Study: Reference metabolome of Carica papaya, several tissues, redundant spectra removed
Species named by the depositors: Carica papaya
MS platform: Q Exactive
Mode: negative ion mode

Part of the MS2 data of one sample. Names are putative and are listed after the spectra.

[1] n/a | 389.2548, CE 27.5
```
x=57.0345 y=2 "C3H5O-"
x=59.0138 y=9 "C2H3O2-"
x=61.9884 y=1
x=73.0296 y=1 "C3H5O2-"
x=87.0452 y=4 "C4H7O2-"
x=97.0661 y=1 "C6H9O-"
x=123.0820 y=1 "C8H11O-"
x=125.0975 y=2 "C8H13O-"
x=153.0923 y=1 "C9H13O2-"
x=171.1029 y=7 "C9H15O3-"
x=201.1129 y=1 "C10H17O4-"
x=343.2122 y=1 "C18H31O6-"
x=371.2437 y=4 "C20H35O6-"
x=389.2545 y=100 "C20H37O7- (precursor)"
```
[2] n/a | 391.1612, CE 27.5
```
x=57.0345 y=13 "C3H5O-"
x=59.0138 y=31 "C2H3O2-"
x=71.0139 y=25 "C3H3O2-"
x=85.0295 y=7 "C4H5O2-"
x=89.0245 y=18 "C3H5O3-"
x=97.0660 y=17 "C6H9O-"
x=101.0246 y=12 "C4H5O3-"
x=109.0660 y=6 "C7H9O-"
x=113.0247 y=9 "C5H5O3-"
x=123.0818 y=56 "C8H11O-"
x=149.0974 y=7 "C10H13O-"
x=167.1077 y=11 "C10H15O2-"
x=211.0976 y=100 "C11H15O4-"
x=391.1610 y=8 "C17H27O10- (precursor)"
```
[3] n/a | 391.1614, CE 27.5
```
x=57.0345 y=7 "C3H5O-"
x=59.0138 y=40 "C2H3O2-"
x=71.0139 y=27 "C3H3O2-"
x=85.0296 y=8 "C4H5O2-"
x=89.0245 y=19 "C3H5O3-"
x=96.9603 y=7
x=101.0246 y=14 "C4H5O3-"
x=109.0661 y=24 "C7H9O-"
x=111.0453 y=21 "C6H7O2-"
x=113.0246 y=11 "C5H5O3-"
x=135.0454 y=7 "C8H7O2-"
x=167.1081 y=12 "C10H15O2-"
x=211.0977 y=100 "C11H15O4-"
x=212.1013 y=8
```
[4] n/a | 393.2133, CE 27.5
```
x=59.0138 y=100 "C2H3O2-"
x=71.0139 y=24 "C3H3O2-"
x=73.0295 y=7 "C3H5O2-"
x=83.0139 y=3
x=85.0296 y=9 "C4H5O2-"
x=89.0246 y=11 "C3H5O3-"
x=101.0246 y=16 "C4H5O3-"
x=113.0246 y=12 "C5H5O3-"
x=119.0353 y=3
x=161.0455 y=6 "C6H9O5-"
x=189.1497 y=9 "C10H21O3-"
x=333.1919 y=11 "C16H29O7-"
x=351.2026 y=27 "C16H31O8-"
x=393.2127 y=3 "C18H33O9- (precursor)"
```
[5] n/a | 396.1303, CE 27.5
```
x=59.0138 y=100 "C2H3O2-"
x=60.0172 y=1
x=61.9883 y=1
x=68.0142 y=2
x=71.0138 y=3
x=85.0298 y=1
x=101.0248 y=1
x=110.0252 y=1
x=147.0450 y=3
x=154.9991 y=1
x=161.0458 y=2
x=175.0254 y=2
x=203.0560 y=2
x=230.0669 y=4 "C9H12NO6-"
```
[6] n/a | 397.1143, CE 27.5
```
x=55.0188 y=4
x=59.0138 y=13 "C2H3O2-"
x=61.9883 y=13
x=71.0139 y=12 "C3H3O2-"
x=71.0502 y=6 "C4H7O-"
x=73.0296 y=4
x=83.0139 y=4
x=87.0089 y=20 "C3H3O3-"
x=115.0039 y=47 "C4H3O4-"
x=151.1131 y=10 "C10H15O-"
x=154.9988 y=15
x=175.0250 y=100 "C6H7O6-"
x=176.0283 y=4
x=397.1140 y=20 "C18H21O10- (precursor)"
```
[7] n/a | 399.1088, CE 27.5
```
x=59.0138 y=4 "C2H3O2-"
x=71.0139 y=12 "C3H3O2-"
x=93.0348 y=7 "C6H5O-"
x=115.0039 y=6 "C4H3O4-"
x=132.0583 y=9
x=133.0662 y=62 "C9H9O-"
x=134.0693 y=4
x=164.0482 y=6
x=219.1757 y=4
x=239.1078 y=100 "C16H15O2-"
x=240.1112 y=9
x=265.0868 y=4 "C17H13O3-"
x=283.0976 y=40 "C17H15O4-"
x=284.1007 y=5
```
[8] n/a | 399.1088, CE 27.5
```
x=59.0138 y=4 "C2H3O2-"
x=71.0139 y=12 "C3H3O2-"
x=93.0348 y=7 "C6H5O-"
x=115.0039 y=6 "C4H3O4-"
x=132.0583 y=9
x=133.0662 y=62 "C9H9O-"
x=134.0693 y=4
x=164.0482 y=6
x=219.1757 y=4
x=239.1078 y=100 "C16H15O2-"
x=240.1112 y=9
x=265.0868 y=4 "C17H13O3-"
x=283.0976 y=40 "C17H15O4-"
x=284.1007 y=5
```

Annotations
1 (389.2548): Ion formula C20H37O7-; adduct and structure open.
2 (391.1612): C17H27O10-; most likely C17H28O10 as [M-H]-. No structure assigned. Confidence 0.99.
3 (391.1614): C17H27O10-; most likely C17H28O10 as [M-H]-. No structure assigned.
4 (393.2133): Ion formula C18H33O9-; adduct and structure open. Likely class: Fatty Acyls. Confidence 0.98.
5 (396.1303): Ion formula C18H22NO9-; adduct and structure open. Confidence 0.97.
6 (397.1143): Ion formula C18H21O10-; adduct and structure open. Confidence 0.92.
7 (399.1088): C21H19O8-; most likely C21H20O8 as [M-H]-. No structure assigned.
8 (399.1088): C21H19O8-; most likely C21H20O8 as [M-H]-. No structure assigned.
